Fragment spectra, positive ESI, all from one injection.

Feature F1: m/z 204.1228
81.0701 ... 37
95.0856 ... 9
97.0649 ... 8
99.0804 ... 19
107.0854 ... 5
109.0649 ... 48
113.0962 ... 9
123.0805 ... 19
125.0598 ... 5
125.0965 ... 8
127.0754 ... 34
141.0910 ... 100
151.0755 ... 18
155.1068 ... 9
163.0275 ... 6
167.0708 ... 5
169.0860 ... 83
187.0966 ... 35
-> C9H18NO4+; most likely C9H14O4 as [M+NH4]+. No structure assigned. Elutes at 49 s.
Peak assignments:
187.0966 C9H15O4+ (NH3 lost)
169.0860 C9H13O3+ (H2O + NH3 lost)
151.0755 C9H11O2+ (2 H2O + NH3 lost)
141.0910 C8H13O2+ (CH5NO2 lost)
127.0754 C7H11O2+ (C2H7NO2 lost)
125.0598 C7H9O2+ (C2H9NO2 lost)
113.0962 C7H13O+ (C2H5NO3 lost)
109.0649 C7H9O+ (C2H9NO3 lost)
107.0854 C8H11+ (CH7NO4 lost)
99.0804 C6H11O+
97.0649 C6H9O+
95.0856 C7H11+
81.0701 C6H9+

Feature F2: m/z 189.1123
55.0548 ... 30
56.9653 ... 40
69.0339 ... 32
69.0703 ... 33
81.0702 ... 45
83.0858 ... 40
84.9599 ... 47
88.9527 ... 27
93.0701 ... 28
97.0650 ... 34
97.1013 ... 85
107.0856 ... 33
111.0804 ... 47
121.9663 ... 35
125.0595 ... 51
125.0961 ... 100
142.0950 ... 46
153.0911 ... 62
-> C9H17O4+; most likely C9H16O4 as [M+H]+. No structure assigned. Elutes at 45 s.
Peak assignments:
153.0911 C9H13O2+ (2 H2O lost)
125.0595 C7H9O2+ (C2H8O2 lost)
111.0804 C7H11O+ (C2H6O3 lost)
107.0856 C8H11+ (CH6O4 lost)
97.1013 C7H13+ (C2H4O4 lost)
97.0650 C6H9O+ (C3H8O3 lost)
93.0701 C7H9+ (C2H8O4 lost)
83.0858 C6H11+
81.0702 C6H9+
69.0703 C5H9+
69.0339 C4H5O+
55.0548 C4H7+

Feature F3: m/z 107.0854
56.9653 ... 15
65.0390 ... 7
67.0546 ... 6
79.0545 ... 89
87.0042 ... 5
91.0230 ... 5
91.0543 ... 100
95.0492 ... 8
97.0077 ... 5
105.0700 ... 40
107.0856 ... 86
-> Composition C8H11+; not identified further. Elutes at 49 s.
Structure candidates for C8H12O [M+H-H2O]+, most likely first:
2,5-dimethylcyclohexa-2,4-dien-1-ol, CC1=CC=C(C)C(O)C1 0.07
1,5-dimethylcyclohexa-2,4-dien-1-ol, CC1=CC=CC(C)(O)C1 0.06
1,4-dimethylcyclohexa-2,4-dien-1-ol, CC1=CCC(C)(O)C=C1 0.05
other 0.82
Peak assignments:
107.0856 C8H11+ (precursor)
91.0543 C7H7+ (CH4 lost)
79.0545 C6H7+ (C2H4 lost)
67.0546 C5H7+ (C3H4 lost)
65.0390 C5H5+ (C3H6 lost)

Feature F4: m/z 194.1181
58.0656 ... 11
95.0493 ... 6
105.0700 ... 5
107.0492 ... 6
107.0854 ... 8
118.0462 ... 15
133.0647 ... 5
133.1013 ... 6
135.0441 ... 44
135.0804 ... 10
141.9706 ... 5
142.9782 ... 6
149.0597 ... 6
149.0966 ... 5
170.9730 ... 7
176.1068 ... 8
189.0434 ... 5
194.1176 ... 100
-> Composition C11H16NO2+; not identified further. Elutes at 51 s.
Peak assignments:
194.1176 C11H16NO2+ (precursor)
176.1068 C11H14NO+ (H2O lost)
149.0966 C10H13O+ (CH3NO lost)
149.0597 C9H9O2+ (C2H7N lost)
135.0441 C8H7O2+ (C3H9N lost)
133.0647 C9H9O+ (C2H7NO lost)
107.0854 C8H11+ (C3H5NO2 lost)
107.0492 C7H7O+ (C4H9NO lost)
105.0700 C8H9+ (C3H7NO2 lost)
95.0493 C6H7O+ (C5H9NO lost)
58.0656 C3H8N+

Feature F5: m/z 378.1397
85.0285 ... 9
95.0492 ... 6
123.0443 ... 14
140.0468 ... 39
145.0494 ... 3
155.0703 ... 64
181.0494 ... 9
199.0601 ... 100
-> [M+NH4]+ of C15H20O10: Glucosyringic acid, COc1cc(C(=O)O)cc(OC)c1OC1OC(CO)C(O)C(O)C1O, or an isomer much like it. Class: Tannins. Elutes at 46 s.
Structure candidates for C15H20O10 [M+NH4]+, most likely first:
Glucosyringic acid, COc1cc(C(=O)O)cc(OC)c1OC1OC(CO)C(O)C(O)C1O 0.40
Benzoic acid + 1O, 2MeO, O-Hex, COc1cc(C(=O)OC2OC(CO)C(O)C(O)C2O)cc(OC)c1O 0.12
other 0.48
Peak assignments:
199.0601 C9H11O5+
181.0494 C9H9O4+
155.0703 C8H11O3+
140.0468 C7H8O3+•
123.0443 C7H7O2+
95.0492 C6H7O+
85.0285 C4H5O2+

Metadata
Organism or sample type: Homo sapiens
Acquired on: Q Exactive
Method: C18 positive ESI, Q Exactive
Clinical group: healthy
Extract: ethanol-water (9:1)
Material: arm skin
Dataset: Amerindians UrbanizationGradient
Accession: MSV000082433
